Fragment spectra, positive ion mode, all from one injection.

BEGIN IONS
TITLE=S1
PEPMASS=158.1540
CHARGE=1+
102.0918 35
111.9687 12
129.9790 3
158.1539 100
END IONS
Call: Likely formula C9H19NO ([M+H]+, ion C9H20NO+). Confidence 0.94. It comes off at 57 s.
Peak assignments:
  158.1539: C9H20NO+ (precursor)
  102.0918: C5H12NO+

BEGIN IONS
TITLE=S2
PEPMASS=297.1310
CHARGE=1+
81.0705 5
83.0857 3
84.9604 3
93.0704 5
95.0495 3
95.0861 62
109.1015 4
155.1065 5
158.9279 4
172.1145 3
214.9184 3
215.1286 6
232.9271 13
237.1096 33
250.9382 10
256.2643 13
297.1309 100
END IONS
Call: Likely formula C13H22O6 ([M+Na]+, ion C13H22NaO6+). Confidence 0.94. It comes off at 311 s.
Peak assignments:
  297.1309: C13H22NaO6+ (precursor)
  237.1096: C11H18NaO4+
  215.1286: C11H19O4+
  155.1065: C9H15O2+
  109.1015: C8H13+
  95.0861: C7H11+
  95.0495: C6H7O+
  93.0704: C7H9+
  83.0857: C6H11+
  81.0705: C6H9+
Structure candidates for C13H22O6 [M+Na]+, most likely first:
  0.14 2,2-bis(acetyloxymethyl)pentyl acetate, CCCC(COC(C)=O)(COC(C)=O)COC(C)=O
  0.06 4,7-diacetyloxyheptyl acetate, CC(=O)OCCCC(CCCOC(C)=O)OC(C)=O
  0.06 (3,5-diacetyloxy-2,4-dimethylpentyl) acetate, CC(=O)OCC(C)C(OC(C)=O)C(C)COC(C)=O
  0.06 CCCCC(OC(C)=O)C(COC(C)=O)OC(C)=O (in silico)
  0.68 other

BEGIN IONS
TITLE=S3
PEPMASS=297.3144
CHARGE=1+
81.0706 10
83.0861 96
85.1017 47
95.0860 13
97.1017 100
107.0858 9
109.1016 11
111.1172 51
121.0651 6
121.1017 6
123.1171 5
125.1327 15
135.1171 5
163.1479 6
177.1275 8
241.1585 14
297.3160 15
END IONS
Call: Best ion formula, uncertain: C20H41O+. Confidence 0.78. It comes off at 9 s.
Peak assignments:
  297.3160: C20H41O+ (precursor)
  125.1327: C9H17+
  123.1171: C9H15+
  111.1172: C8H15+
  109.1016: C8H13+
  97.1017: C7H13+
  95.0860: C7H11+
  85.1017: C6H13+
  83.0861: C6H11+
  81.0706: C6H9+

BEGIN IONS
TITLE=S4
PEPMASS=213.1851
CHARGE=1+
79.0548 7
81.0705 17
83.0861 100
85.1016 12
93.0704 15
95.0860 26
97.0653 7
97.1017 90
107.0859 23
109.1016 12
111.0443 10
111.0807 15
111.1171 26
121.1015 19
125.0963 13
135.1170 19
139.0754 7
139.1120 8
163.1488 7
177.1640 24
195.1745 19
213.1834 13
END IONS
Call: Tentative: delta-Tridecalactone (C13H24O2, [M+H]+), CCCCCCCCC1CCCC(=O)O1, or a close isomer. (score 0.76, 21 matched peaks). It comes off at 12 s.
Peak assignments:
  213.1834: C13H25O2+ (precursor)
  195.1745: C13H23O+
  177.1640: C13H21+
  139.1120: C9H15O+
  135.1170: C10H15+
  125.0963: C8H13O+
  111.1171: C8H15+
  109.1016: C8H13+
  107.0859: C8H11+
  97.1017: C7H13+
  95.0860: C7H11+
  93.0704: C7H9+
  85.1016: C6H13+
  83.0861: C6H11+
  81.0705: C6H9+

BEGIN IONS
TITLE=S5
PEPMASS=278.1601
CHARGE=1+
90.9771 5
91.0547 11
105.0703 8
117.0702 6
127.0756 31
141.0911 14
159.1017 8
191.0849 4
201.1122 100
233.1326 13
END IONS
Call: Likely formula C12H20O6 ([M+NH4]+, ion C12H24NO6+). Confidence 0.96. It comes off at 285 s.
Peak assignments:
  201.1122: C10H17O4+
  159.1017: C8H15O3+
  141.0911: C8H13O2+
  127.0756: C7H11O2+
  117.0702: C9H9+
  105.0703: C8H9+
  91.0547: C7H7+

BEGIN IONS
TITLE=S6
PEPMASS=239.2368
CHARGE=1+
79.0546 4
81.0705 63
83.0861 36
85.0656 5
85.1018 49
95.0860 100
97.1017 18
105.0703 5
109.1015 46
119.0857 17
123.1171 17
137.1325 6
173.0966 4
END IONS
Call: Ion formula C16H31O+; adduct and structure open. Class: Fatty Acyls. Confidence 1.00. It comes off at 14 s.
Peak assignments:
  137.1325: C10H17+
  123.1171: C9H15+
  109.1015: C8H13+
  97.1017: C7H13+
  95.0860: C7H11+
  85.1018: C6H13+
  85.0656: C5H9O+
  83.0861: C6H11+
  81.0705: C6H9+
  79.0546: C6H7+

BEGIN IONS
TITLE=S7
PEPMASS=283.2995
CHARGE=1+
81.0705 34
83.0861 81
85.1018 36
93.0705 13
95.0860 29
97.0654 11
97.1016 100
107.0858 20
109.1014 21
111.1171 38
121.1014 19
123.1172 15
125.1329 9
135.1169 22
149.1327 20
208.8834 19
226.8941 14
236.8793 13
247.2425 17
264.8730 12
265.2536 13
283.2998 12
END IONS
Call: Ion formula C19H39O+; adduct and structure open. Confidence 0.95. It comes off at 30 s.
Peak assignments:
  283.2998: C19H39O+ (precursor)
  125.1329: C9H17+
  123.1172: C9H15+
  111.1171: C8H15+
  109.1014: C8H13+
  97.1016: C7H13+
  95.0860: C7H11+
  85.1018: C6H13+
  83.0861: C6H11+
  81.0705: C6H9+

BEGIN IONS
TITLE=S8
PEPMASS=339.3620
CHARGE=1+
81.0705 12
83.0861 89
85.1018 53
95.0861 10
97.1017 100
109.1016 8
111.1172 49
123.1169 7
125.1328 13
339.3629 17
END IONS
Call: Likely formula C23H46O ([M+H]+, ion C23H47O+). Confidence 0.85. It comes off at 4 s.
Peak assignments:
  339.3629: C23H47O+ (precursor)
  125.1328: C9H17+
  123.1169: C9H15+
  111.1172: C8H15+
  109.1016: C8H13+
  97.1017: C7H13+
  95.0861: C7H11+
  85.1018: C6H13+
  83.0861: C6H11+
  81.0705: C6H9+

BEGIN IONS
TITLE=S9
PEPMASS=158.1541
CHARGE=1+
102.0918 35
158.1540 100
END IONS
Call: Likely formula C9H19NO ([M+H]+, ion C9H20NO+). Confidence 0.92. It comes off at 247 s.
Peak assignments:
  158.1540: C9H20NO+ (precursor)
  102.0918: C5H12NO+

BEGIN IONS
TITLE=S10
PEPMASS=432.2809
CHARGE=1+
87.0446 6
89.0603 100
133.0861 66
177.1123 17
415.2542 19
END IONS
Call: Nonaethylene glycol, OCCOCCOCCOCCOCCOCCOCCOCCOCCO or a close isomer (C18H38O10, [M+NH4]+). Class: Organooxygen compounds. Confidence 0.94. It comes off at 180 s.
Peak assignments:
  415.2542: C18H39O10+
  177.1123: C8H17O4+
  133.0861: C6H13O3+
  89.0603: C4H9O2+
  87.0446: C4H7O2+
Structure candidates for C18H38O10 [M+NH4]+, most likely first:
  0.44 Nonaethylene glycol, OCCOCCOCCOCCOCCOCCOCCOCCOCCO
  0.56 other

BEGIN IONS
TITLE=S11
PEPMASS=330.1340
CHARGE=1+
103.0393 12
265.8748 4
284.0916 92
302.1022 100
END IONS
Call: Likely formula C18H19NO5 ([M+H]+, ion C18H20NO5+). Confidence 0.95. It comes off at 297 s.
Peak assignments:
  302.1022: C16H16NO5+
  284.0916: C16H14NO4+
  103.0393: C4H7O3+

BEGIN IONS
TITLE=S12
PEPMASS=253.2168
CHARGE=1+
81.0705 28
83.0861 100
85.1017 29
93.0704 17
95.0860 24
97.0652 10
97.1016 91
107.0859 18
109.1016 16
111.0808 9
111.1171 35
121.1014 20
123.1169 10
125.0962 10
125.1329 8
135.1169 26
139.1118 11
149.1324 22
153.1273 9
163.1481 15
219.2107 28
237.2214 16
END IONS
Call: Level 3: related to FA 16:1 methyl ester, with -CH4 (-16.0313 Da). Formula C16H28O2, [M+H]+. The link is tentative. It comes off at 13 s.
Peak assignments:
  163.1481: C12H19+
  153.1273: C10H17O+
  149.1324: C11H17+
  139.1118: C9H15O+
  135.1169: C10H15+
  125.1329: C9H17+
  125.0962: C8H13O+
  123.1169: C9H15+
  121.1014: C9H13+
  111.1171: C8H15+
  111.0808: C7H11O+
  109.1016: C8H13+
  107.0859: C8H11+
  97.1016: C7H13+
  97.0652: C6H9O+
  95.0860: C7H11+
  93.0704: C7H9+
  85.1017: C6H13+
  83.0861: C6H11+
  81.0705: C6H9+

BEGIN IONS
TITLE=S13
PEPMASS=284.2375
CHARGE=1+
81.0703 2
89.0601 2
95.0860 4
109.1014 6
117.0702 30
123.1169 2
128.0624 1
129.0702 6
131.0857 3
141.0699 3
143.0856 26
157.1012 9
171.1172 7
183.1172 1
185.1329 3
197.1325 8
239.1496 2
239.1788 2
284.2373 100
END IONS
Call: Ion formula C20H30N+; adduct and structure open. Confidence 1.00. It comes off at 322 s.
Peak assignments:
  284.2373: C20H30N+ (precursor)
  197.1325: C15H17+
  185.1329: C14H17+
  183.1172: C14H15+
  171.1172: C13H15+
  157.1012: C12H13+
  143.0856: C11H11+
  141.0699: C11H9+
  131.0857: C10H11+
  129.0702: C10H9+
  123.1169: C9H15+
  117.0702: C9H9+
  109.1014: C8H13+
  95.0860: C7H11+
  81.0703: C6H9+

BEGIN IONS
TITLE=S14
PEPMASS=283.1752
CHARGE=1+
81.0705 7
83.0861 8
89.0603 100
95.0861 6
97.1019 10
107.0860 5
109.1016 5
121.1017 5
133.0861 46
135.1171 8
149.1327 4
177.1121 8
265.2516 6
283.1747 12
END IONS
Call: Ion formula C12H27O7+; adduct and structure open. Class: Organooxygen compounds. Confidence 1.00. It comes off at 159 s.
Peak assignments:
  283.1747: C12H27O7+ (precursor)
  177.1121: C8H17O4+
  149.1327: C11H17+
  135.1171: C10H15+
  133.0861: C6H13O3+
  121.1017: C9H13+
  109.1016: C8H13+
  107.0860: C8H11+
  97.1019: C7H13+
  95.0861: C7H11+
  89.0603: C4H9O2+
  83.0861: C6H11+
  81.0705: C6H9+

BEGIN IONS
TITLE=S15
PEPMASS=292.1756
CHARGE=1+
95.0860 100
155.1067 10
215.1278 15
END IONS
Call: Likely formula C13H22O6 ([M+NH4]+, ion C13H26NO6+). Confidence 1.00. It comes off at 310 s.
Peak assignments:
  215.1278: C11H19O4+
  155.1067: C9H15O2+
  95.0860: C7H11+

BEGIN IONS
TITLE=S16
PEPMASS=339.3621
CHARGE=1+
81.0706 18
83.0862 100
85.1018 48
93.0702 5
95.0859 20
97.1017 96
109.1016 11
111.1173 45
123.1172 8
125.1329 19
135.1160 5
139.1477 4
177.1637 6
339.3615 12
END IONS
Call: Likely formula C23H46O ([M+H]+, ion C23H47O+). Confidence 0.86. It comes off at 38 s.
Peak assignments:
  339.3615: C23H47O+ (precursor)
  139.1477: C10H19+
  125.1329: C9H17+
  123.1172: C9H15+
  111.1173: C8H15+
  109.1016: C8H13+
  97.1017: C7H13+
  95.0859: C7H11+
  85.1018: C6H13+
  83.0862: C6H11+
  81.0706: C6H9+

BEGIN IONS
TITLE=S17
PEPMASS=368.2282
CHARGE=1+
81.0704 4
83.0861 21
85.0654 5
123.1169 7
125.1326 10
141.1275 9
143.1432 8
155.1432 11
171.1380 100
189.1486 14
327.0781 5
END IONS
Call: Likely formula C16H30O8 ([M+NH4]+, ion C16H34NO8+). Confidence 0.96. It comes off at 350 s.
Peak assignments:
  189.1486: C10H21O3+
  171.1380: C10H19O2+
  155.1432: C10H19O+
  143.1432: C9H19O+
  141.1275: C9H17O+
  125.1326: C9H17+
  123.1169: C9H15+
  85.0654: C5H9O+
  83.0861: C6H11+
  81.0704: C6H9+

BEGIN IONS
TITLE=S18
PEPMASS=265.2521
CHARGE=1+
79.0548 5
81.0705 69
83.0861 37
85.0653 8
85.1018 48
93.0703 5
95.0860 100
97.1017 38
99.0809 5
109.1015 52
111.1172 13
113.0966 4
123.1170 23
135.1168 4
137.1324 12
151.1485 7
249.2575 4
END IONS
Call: Ion formula C18H33O+; adduct and structure open. Confidence 1.00. It comes off at 10 s.
Peak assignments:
  151.1485: C11H19+
  137.1324: C10H17+
  135.1168: C10H15+
  123.1170: C9H15+
  113.0966: C7H13O+
  111.1172: C8H15+
  109.1015: C8H13+
  99.0809: C6H11O+
  97.1017: C7H13+
  95.0860: C7H11+
  93.0703: C7H9+
  85.1018: C6H13+
  85.0653: C5H9O+
  83.0861: C6H11+
  81.0705: C6H9+
  79.0548: C6H7+

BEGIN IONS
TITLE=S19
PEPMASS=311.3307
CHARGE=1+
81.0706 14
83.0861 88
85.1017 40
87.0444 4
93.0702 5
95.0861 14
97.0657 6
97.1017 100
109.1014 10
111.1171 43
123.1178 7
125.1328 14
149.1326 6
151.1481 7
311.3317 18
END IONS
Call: Best ion formula, uncertain: C21H43O+. Confidence 0.76. It comes off at 51 s.
Peak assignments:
  311.3317: C21H43O+ (precursor)
  151.1481: C11H19+
  125.1328: C9H17+
  123.1178: C9H15+
  111.1171: C8H15+
  109.1014: C8H13+
  97.1017: C7H13+
  95.0861: C7H11+
  85.1017: C6H13+
  83.0861: C6H11+
  81.0706: C6H9+
Structure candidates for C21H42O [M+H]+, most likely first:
  0.08 henicosan-6-one, CCCCCCCCCCCCCCCC(=O)CCCCC
  0.03 6Z-Heneicosen-11-ol, CCCCCC=CCCCC(O)CCCCCCCCCC
  0.03 henicosan-5-one, CCCCCCCCCCCCCCCCC(=O)CCCC
  0.86 other

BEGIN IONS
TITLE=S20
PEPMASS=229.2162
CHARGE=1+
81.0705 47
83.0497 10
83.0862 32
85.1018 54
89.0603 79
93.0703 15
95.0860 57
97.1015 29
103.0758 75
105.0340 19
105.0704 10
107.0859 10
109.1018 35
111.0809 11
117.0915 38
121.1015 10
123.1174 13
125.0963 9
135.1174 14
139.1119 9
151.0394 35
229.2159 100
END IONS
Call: Ion formula C14H29O2+; adduct and structure open. Class: Fatty Acyls. Confidence 1.00. It comes off at 6 s.
Peak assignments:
  229.2159: C14H29O2+ (precursor)
  125.0963: C8H13O+
  123.1174: C9H15+
  121.1015: C9H13+
  117.0915: C6H13O2+
  111.0809: C7H11O+
  109.1018: C8H13+
  107.0859: C8H11+
  103.0758: C5H11O2+
  97.1015: C7H13+
  95.0860: C7H11+
  93.0703: C7H9+
  85.1018: C6H13+
  83.0862: C6H11+
  83.0497: C5H7O+
  81.0705: C6H9+

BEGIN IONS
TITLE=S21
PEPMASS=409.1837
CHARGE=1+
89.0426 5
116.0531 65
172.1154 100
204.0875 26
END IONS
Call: No confident match or formula. It comes off at 182 s.

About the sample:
MS platform: Q Exactive
Study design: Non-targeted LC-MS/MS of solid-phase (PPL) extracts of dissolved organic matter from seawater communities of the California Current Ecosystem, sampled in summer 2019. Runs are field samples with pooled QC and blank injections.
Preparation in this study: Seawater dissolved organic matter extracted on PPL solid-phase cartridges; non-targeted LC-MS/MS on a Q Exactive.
Run type: pooled QC
Title: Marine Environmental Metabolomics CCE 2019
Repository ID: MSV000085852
